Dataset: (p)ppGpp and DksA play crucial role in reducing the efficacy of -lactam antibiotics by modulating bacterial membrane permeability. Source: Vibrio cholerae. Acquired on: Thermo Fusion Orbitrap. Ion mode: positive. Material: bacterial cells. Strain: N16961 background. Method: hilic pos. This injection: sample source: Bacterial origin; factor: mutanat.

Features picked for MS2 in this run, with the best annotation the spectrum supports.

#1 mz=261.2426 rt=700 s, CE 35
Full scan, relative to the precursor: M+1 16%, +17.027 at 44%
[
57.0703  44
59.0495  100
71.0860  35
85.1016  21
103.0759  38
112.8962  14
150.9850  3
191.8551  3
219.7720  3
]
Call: Ion C15H33O3+, likely [M+H]+ of C15H32O3; structure open. Likely class: Organooxygen compounds. Confidence 0.97.
Chance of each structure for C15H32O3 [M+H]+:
  1-[2-(2-methoxyethoxy)ethoxy]decane, CCCCCCCCCCOCCOCCOC, p=45%
  not listed, p=55%
Peaks:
  103.0759 C5H11O2+
  85.1016 C6H13+
  71.0860 C5H11+
  59.0495 C3H7O+
  57.0703 C4H9+

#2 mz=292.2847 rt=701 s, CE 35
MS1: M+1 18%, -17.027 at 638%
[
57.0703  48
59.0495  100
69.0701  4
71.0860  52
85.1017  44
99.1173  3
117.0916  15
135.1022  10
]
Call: Ion C16H38NO3+, likely [M+NH4]+ of C16H34O3; structure open. Confidence 0.95.
Peaks:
  135.1022 C6H15O3+
  117.0916 C6H13O2+
  85.1017 C6H13+
  71.0860 C5H11+
  59.0495 C3H7O+
  57.0703 C4H9+

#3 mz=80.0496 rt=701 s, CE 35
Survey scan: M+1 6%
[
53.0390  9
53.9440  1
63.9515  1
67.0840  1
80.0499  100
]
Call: Composition C5H6N+; not identified further. Confidence 1.00.
Peaks:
  80.0499 precursor
  53.0390 C4H5+

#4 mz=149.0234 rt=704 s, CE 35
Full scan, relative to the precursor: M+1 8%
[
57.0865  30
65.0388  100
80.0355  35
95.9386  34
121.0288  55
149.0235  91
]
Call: Composition C8H5O3+; not identified further. Confidence 1.00.
Peaks:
  149.0235 precursor
  121.0288 C7H5O2+
  65.0388 C5H5+

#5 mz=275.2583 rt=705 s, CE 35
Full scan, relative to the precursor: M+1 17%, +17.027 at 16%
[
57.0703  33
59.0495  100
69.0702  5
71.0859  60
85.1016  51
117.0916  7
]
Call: Ion C16H35O3+, likely [M+H]+ of C16H34O3; structure open. Confidence 0.99.
Chance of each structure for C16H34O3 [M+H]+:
  1-(1-decoxypropan-2-yloxy)propan-2-ol, CCCCCCCCCCOCC(C)OCC(C)O, p=11%
  CC(C)CCCC(C)CCOCC(C)OCC(C)O (in silico), p=8%
  not listed, p=81%
Peaks:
  117.0916 C6H13O2+
  85.1016 C6H13+
  71.0859 C5H11+
  69.0702 C5H9+
  59.0495 C3H7O+
  57.0703 C4H9+

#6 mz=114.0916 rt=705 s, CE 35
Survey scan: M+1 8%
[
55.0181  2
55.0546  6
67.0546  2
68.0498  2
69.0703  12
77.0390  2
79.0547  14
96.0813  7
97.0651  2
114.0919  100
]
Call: Composition C6H12NO+; not identified further. Confidence 1.00.
Peaks:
  114.0919 precursor
  97.0651 C6H9O+
  96.0813 C6H10N+
  79.0547 C6H7+
  69.0703 C5H9+
  68.0498 C4H6N+
  67.0546 C5H7+
  55.0546 C4H7+
  55.0181 C3H3O+

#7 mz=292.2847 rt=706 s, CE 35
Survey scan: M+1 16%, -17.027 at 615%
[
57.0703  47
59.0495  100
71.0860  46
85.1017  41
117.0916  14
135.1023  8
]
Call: Ion C16H38NO3+, likely [M+NH4]+ of C16H34O3; structure open. Confidence 0.95.
Peaks:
  135.1023 C6H15O3+
  117.0916 C6H13O2+
  85.1017 C6H13+
  71.0860 C5H11+
  59.0495 C3H7O+
  57.0703 C4H9+

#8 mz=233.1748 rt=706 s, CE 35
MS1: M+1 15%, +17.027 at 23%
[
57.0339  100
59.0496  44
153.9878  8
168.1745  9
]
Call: Composition C12H25O4+; not identified further. Confidence 0.94.
Chance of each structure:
  3-[3-(3-prop-2-enoxypropoxy)propoxy]propan-1-ol, C=CCOCCCOCCCOCCCO as [M+H]+, p=7%
  Tetrapropylene glycol, CC(O)COC(C)COC(C)COC(C)CO as [M+H-H2O]+, p=6%
  CC=COC(C)COCC(C)OCC(C)O as [M+H]+ (in silico), p=4%
  not listed, p=83%
Peaks:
  59.0496 C3H7O+
  57.0339 C3H5O+

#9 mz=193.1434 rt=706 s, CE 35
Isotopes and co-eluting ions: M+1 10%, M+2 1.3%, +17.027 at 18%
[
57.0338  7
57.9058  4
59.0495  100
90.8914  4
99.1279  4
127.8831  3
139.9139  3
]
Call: Composition C9H21O4+; not identified further. Confidence 0.93.
Chance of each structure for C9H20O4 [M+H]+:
  2-[2-(2-hydroxypropoxy)propoxy]propan-1-ol, CC(O)COC(C)COC(C)CO, p=20%
  CC(CO)OCCCOCCCO (in silico), p=4%
  CCOCCC(OCC)OCCO (in silico), p=3%
  not listed, p=73%
Peaks:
  59.0495 C3H7O+
  57.0338 C3H5O+

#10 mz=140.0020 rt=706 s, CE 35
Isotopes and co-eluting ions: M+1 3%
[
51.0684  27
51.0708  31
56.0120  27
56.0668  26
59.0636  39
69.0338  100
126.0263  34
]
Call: No confident match or formula.

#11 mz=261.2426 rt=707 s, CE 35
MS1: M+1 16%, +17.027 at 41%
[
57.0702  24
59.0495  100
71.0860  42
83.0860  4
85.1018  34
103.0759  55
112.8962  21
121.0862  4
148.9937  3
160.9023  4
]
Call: Ion C15H33O3+, likely [M+H]+ of C15H32O3; structure open. Likely class: Organooxygen compounds. Confidence 0.97.
Chance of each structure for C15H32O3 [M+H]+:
  1-[2-(2-methoxyethoxy)ethoxy]decane, CCCCCCCCCCOCCOCCOC, p=45%
  not listed, p=55%
Peaks:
  103.0759 C5H11O2+
  85.1018 C6H13+
  71.0860 C5H11+
  59.0495 C3H7O+
  57.0702 C4H9+

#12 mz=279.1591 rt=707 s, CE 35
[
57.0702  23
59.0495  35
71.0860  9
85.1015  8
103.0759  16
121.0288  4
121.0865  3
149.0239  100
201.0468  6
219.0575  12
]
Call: Composition C16H23O4+; not identified further. Likely class: Benzene and substituted derivatives. Confidence 1.00.
Chance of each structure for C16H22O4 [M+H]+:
  Octyl hydrogen phthalate, CCCCCCCCOC(=O)c1ccccc1C(=O)O, p=15%
  Diisobutyl phthalate, CC(C)COC(=O)c1ccccc1C(=O)OCC(C)C, p=7%
  Dibutyl phthalate, CCCCOC(=O)c1ccccc1C(=O)OCCCC, p=5%
  not listed, p=73%
Peaks:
  149.0239 C8H5O3+
  103.0759 C5H11O2+
  85.1015 C6H13+
  71.0860 C5H11+
  59.0495 C3H7O+
  57.0702 C4H9+

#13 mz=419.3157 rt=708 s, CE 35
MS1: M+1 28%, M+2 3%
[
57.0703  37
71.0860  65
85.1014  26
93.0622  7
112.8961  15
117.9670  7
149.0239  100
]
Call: The ion is best explained as C26H43O4+.
Peaks:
  149.0239 C8H5O3+
  85.1014 C6H13+
  71.0860 C5H11+
  57.0703 C4H9+

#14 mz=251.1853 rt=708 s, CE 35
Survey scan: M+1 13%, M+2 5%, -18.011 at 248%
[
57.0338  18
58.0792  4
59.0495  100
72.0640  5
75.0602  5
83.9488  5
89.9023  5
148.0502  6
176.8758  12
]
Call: Composition C12H27O5+; not identified further. This ion alone may not settle the call. Confidence 0.95.
Peaks:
  59.0495 C3H7O+
  57.0338 C3H5O+

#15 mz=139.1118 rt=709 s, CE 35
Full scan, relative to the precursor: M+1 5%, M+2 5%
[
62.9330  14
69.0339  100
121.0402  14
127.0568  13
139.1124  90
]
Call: Composition C9H15O+; not identified further. Confidence 0.97.
Chance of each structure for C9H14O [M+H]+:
  Isophorone, CC1=CC(=O)CC(C)(C)C1, p=34%
  not listed, p=66%
Peaks:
  139.1124 precursor
  69.0339 C4H5O+

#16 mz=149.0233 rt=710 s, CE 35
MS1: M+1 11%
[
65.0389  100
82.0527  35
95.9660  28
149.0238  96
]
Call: Composition C8H5O3+; not identified further. Confidence 0.98.
Peaks:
  149.0238 precursor
  65.0389 C5H5+

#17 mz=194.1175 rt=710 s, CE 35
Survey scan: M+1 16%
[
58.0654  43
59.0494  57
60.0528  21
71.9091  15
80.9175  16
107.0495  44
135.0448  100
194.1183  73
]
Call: Composition C11H16NO2+; not identified further. Confidence 1.00.
Chance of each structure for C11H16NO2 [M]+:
  (4-carboxyphenyl)methyl-trimethylazanium, C[N+](C)(C)Cc1ccc(C(=O)O)cc1, p=33%
  not listed, p=67%
Peaks:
  194.1183 precursor
  135.0448 C8H7O2+
  107.0495 C7H7O+
  59.0494 C3H7O+
  58.0654 C3H8N+

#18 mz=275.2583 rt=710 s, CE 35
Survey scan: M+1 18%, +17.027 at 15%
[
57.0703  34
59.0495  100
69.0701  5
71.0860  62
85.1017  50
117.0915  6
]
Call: Ion C16H35O3+, likely [M+H]+ of C16H34O3; structure open. Confidence 0.99.
Chance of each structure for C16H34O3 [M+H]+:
  1-(1-decoxypropan-2-yloxy)propan-2-ol, CCCCCCCCCCOCC(C)OCC(C)O, p=11%
  CC(C)CCCC(C)CCOCC(C)OCC(C)O (in silico), p=8%
  not listed, p=81%
Peaks:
  117.0915 C6H13O2+
  85.1017 C6H13+
  71.0860 C5H11+
  69.0701 C5H9+
  59.0495 C3H7O+
  57.0703 C4H9+

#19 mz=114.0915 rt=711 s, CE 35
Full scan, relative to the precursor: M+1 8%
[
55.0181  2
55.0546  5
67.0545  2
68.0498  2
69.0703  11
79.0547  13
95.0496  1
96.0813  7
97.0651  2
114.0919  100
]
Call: Composition C6H12NO+; not identified further. Confidence 1.00.
Peaks:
  114.0919 precursor
  97.0651 C6H9O+
  96.0813 C6H10N+
  79.0547 C6H7+
  69.0703 C5H9+
  68.0498 C4H6N+
  67.0545 C5H7+
  55.0546 C4H7+
  55.0181 C3H3O+

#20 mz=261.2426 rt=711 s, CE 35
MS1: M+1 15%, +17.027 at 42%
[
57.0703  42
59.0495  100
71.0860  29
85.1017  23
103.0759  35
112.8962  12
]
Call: Ion C15H33O3+, likely [M+H]+ of C15H32O3; structure open. Likely class: Organooxygen compounds. Confidence 0.97.
Chance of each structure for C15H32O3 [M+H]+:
  1-[2-(2-methoxyethoxy)ethoxy]decane, CCCCCCCCCCOCCOCCOC, p=45%
  not listed, p=55%
Peaks:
  103.0759 C5H11O2+
  85.1017 C6H13+
  71.0860 C5H11+
  59.0495 C3H7O+
  57.0703 C4H9+

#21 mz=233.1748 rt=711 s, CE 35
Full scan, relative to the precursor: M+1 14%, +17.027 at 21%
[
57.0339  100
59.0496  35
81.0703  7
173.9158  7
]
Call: Composition C12H25O4+; not identified further. Confidence 0.98.
Chance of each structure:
  C=CCOCC(C)OCC(C)OCC(C)O as [M+H]+, p=5%
  Tetrapropylene glycol, CC(O)COC(C)COC(C)COC(C)CO as [M+H-H2O]+, p=5%
  not listed, p=90%
Peaks:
  81.0703 C6H9+
  59.0496 C3H7O+
  57.0339 C3H5O+

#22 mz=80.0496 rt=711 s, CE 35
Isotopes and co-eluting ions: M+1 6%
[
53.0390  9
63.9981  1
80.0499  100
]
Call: Composition C5H6N+; not identified further. Confidence 0.99.
Peaks:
  80.0499 precursor
  53.0390 C4H5+

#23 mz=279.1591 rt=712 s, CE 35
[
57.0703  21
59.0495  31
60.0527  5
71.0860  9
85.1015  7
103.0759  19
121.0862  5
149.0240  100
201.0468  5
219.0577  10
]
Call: Composition C16H23O4+; not identified further. Likely class: Benzene and substituted derivatives. Confidence 1.00.
Chance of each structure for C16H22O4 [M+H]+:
  Octyl hydrogen phthalate, CCCCCCCCOC(=O)c1ccccc1C(=O)O, p=16%
  Diisobutyl phthalate, CC(C)COC(=O)c1ccccc1C(=O)OCC(C)C, p=6%
  Dibutyl phthalate, CCCCOC(=O)c1ccccc1C(=O)OCCCC, p=6%
  not listed, p=72%
Peaks:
  149.0240 C8H5O3+
  121.0862 C5H13O3+
  103.0759 C5H11O2+
  85.1015 C6H13+
  71.0860 C5H11+
  59.0495 C3H7O+
  57.0703 C4H9+

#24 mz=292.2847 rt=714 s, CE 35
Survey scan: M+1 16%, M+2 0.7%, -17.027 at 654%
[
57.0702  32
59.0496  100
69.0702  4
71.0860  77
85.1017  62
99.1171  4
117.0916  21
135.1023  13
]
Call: Ion C16H38NO3+, likely [M+NH4]+ of C16H34O3; structure open. Confidence 0.95.
Peaks:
  135.1023 C6H15O3+
  117.0916 C6H13O2+
  85.1017 C6H13+
  71.0860 C5H11+
  69.0702 C5H9+
  59.0496 C3H7O+
  57.0702 C4H9+

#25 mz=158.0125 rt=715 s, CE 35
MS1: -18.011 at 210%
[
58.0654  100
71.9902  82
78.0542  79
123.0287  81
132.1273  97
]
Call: Unassigned.

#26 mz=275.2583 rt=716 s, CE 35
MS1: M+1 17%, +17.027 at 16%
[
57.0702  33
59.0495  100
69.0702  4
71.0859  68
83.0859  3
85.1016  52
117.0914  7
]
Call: Ion C16H35O3+, likely [M+H]+ of C16H34O3; structure open. Confidence 0.99.
Chance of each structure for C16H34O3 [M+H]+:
  1-(1-decoxypropan-2-yloxy)propan-2-ol, CCCCCCCCCCOCC(C)OCC(C)O, p=11%
  CC(C)CCCC(C)CCOCC(C)OCC(C)O (in silico), p=8%
  not listed, p=81%
Peaks:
  117.0914 C6H13O2+
  85.1016 C6H13+
  71.0859 C5H11+
  69.0702 C5H9+
  59.0495 C3H7O+
  57.0702 C4H9+

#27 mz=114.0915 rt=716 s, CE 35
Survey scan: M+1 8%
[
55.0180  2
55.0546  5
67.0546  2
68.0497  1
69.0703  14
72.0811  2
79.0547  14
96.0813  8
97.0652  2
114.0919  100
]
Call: Composition C6H12NO+; not identified further. Confidence 1.00.
Peaks:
  114.0919 precursor
  97.0652 C6H9O+
  96.0813 C6H10N+
  79.0547 C6H7+
  72.0811 C4H10N+
  69.0703 C5H9+
  68.0497 C4H6N+
  67.0546 C5H7+
  55.0546 C4H7+
  55.0180 C3H3O+

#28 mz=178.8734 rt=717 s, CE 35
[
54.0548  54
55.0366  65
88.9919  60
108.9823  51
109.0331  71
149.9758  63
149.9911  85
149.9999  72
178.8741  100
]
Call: No annotation.

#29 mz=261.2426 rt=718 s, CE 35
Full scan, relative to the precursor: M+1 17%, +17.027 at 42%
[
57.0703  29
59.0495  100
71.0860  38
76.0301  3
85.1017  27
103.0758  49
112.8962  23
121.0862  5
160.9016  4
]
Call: Ion C15H33O3+, likely [M+H]+ of C15H32O3; structure open. Likely class: Organooxygen compounds. Confidence 0.97.
Chance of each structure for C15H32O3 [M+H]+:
  1-[2-(2-methoxyethoxy)ethoxy]decane, CCCCCCCCCCOCCOCCOC, p=45%
  not listed, p=55%
Peaks:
  121.0862 C5H13O3+
  103.0758 C5H11O2+
  85.1017 C6H13+
  71.0860 C5H11+
  59.0495 C3H7O+
  57.0703 C4H9+

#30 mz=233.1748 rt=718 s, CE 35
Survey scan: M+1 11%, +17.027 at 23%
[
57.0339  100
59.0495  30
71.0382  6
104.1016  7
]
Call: Composition C12H25O4+; not identified further. Confidence 0.97.
Peaks:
  59.0495 C3H7O+
  57.0339 C3H5O+

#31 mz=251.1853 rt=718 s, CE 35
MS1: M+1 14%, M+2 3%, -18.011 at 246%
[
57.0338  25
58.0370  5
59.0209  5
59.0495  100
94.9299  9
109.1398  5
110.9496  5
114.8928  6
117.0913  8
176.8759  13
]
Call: Composition C12H27O5+; not identified further. This ion alone may not settle the call. Confidence 0.93.
Peaks:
  117.0913 C6H13O2+
  59.0495 C3H7O+
  57.0338 C3H5O+

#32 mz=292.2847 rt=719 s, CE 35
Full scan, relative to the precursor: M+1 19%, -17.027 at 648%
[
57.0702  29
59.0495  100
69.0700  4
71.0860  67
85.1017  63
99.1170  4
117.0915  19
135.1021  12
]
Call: Ion C16H38NO3+, likely [M+NH4]+ of C16H34O3; structure open. Confidence 0.95.
Peaks:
  135.1021 C6H15O3+
  117.0915 C6H13O2+
  85.1017 C6H13+
  71.0860 C5H11+
  59.0495 C3H7O+
  57.0702 C4H9+

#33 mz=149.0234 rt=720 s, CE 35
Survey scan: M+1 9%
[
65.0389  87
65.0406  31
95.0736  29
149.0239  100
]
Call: Composition C8H5O3+; not identified further. Confidence 1.00.
Peaks:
  149.0239 precursor
  65.0389 C5H5+

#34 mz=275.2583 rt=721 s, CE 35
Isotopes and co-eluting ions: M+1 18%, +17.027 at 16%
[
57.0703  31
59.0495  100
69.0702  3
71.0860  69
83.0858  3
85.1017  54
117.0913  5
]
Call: Ion C16H35O3+, likely [M+H]+ of C16H34O3; structure open. Confidence 0.99.
Chance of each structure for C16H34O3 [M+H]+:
  1-(1-decoxypropan-2-yloxy)propan-2-ol, CCCCCCCCCCOCC(C)OCC(C)O, p=11%
  CC(C)CCCC(C)CCOCC(C)OCC(C)O (in silico), p=8%
  not listed, p=81%
Peaks:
  117.0913 C6H13O2+
  85.1017 C6H13+
  71.0860 C5H11+
  59.0495 C3H7O+
  57.0703 C4H9+

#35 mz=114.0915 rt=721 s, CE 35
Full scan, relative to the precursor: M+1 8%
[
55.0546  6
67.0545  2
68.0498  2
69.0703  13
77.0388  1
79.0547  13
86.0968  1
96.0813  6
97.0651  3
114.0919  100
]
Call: Composition C6H12NO+; not identified further. Confidence 1.00.
Peaks:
  114.0919 precursor
  97.0651 C6H9O+
  96.0813 C6H10N+
  86.0968 C5H12N+
  79.0547 C6H7+
  69.0703 C5H9+
  68.0498 C4H6N+
  67.0545 C5H7+
  55.0546 C4H7+

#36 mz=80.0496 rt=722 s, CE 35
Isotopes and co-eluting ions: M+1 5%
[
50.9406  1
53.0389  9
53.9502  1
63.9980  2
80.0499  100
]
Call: Composition C5H6N+; not identified further. Confidence 1.00.
Peaks:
  80.0499 precursor
  53.0389 C4H5+

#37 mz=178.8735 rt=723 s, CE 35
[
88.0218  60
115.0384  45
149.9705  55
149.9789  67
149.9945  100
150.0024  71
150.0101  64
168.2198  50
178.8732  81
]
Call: Unknown.

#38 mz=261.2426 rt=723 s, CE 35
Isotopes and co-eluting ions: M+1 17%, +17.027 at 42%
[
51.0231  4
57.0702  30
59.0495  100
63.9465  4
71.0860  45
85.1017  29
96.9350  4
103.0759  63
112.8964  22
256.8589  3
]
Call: Ion C15H33O3+, likely [M+H]+ of C15H32O3; structure open. Likely class: Organooxygen compounds. Confidence 0.97.
Chance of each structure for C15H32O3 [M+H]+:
  1-[2-(2-methoxyethoxy)ethoxy]decane, CCCCCCCCCCOCCOCCOC, p=45%
  not listed, p=55%
Peaks:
  103.0759 C5H11O2+
  85.1017 C6H13+
  71.0860 C5H11+
  59.0495 C3H7O+
  57.0702 C4H9+
  51.0231 C4H3+
